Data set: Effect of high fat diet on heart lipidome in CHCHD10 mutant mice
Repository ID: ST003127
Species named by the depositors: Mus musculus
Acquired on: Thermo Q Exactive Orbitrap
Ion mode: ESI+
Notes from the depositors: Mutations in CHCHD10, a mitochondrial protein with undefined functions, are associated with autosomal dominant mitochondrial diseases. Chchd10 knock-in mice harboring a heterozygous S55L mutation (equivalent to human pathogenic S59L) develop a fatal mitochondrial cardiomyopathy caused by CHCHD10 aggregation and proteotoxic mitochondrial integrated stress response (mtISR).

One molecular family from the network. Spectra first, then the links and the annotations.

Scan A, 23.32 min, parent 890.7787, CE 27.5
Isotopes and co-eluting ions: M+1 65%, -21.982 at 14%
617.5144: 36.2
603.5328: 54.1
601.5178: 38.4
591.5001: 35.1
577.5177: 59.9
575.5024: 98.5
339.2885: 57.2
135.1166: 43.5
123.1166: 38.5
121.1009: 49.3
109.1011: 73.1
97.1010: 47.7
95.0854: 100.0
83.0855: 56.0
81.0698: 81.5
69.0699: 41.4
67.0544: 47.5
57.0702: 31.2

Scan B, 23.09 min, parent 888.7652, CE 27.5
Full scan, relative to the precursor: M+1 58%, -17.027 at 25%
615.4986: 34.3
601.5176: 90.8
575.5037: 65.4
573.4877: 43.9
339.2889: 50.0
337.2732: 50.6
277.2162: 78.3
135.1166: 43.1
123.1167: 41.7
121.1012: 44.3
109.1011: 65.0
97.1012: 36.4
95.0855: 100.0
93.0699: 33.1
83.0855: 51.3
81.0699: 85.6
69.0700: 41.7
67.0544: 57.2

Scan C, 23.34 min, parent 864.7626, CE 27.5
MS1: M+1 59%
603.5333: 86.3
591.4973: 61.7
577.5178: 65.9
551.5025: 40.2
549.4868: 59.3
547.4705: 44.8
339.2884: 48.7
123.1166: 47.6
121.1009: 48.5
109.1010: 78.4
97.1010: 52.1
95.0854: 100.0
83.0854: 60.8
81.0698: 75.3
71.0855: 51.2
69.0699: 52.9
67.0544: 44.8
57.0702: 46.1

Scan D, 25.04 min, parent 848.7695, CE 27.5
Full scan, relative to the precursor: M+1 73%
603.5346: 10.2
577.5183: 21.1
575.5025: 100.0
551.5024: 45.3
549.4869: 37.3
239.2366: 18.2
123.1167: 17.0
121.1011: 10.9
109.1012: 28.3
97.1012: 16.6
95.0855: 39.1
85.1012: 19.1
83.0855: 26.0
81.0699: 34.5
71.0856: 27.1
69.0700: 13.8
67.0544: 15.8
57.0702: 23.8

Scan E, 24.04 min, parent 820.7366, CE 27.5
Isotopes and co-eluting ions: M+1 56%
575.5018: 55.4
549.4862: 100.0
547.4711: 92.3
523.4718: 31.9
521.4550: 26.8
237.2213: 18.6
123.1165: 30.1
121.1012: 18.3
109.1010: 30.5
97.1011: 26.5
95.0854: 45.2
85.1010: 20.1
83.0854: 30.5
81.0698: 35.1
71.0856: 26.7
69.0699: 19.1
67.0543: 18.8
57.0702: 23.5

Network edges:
D = E +C2H4 (28.0330)
C = D +O (15.9930)
A = C +C2H2 (26.0162)
A = B +H2 (2.0135)

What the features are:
D: Lipid: TG 50:2 (C53H98O6, [M+NH4]+).
E: [M+NH4]+ of TG 48:2, C51H94O6 (rule-based lipid annotation).
C: The ion is C53H102NO7+.
A: The ion is C55H104NO7+. Confidence 0.94.
B: The ion is C55H102NO7+. Confidence 0.92.
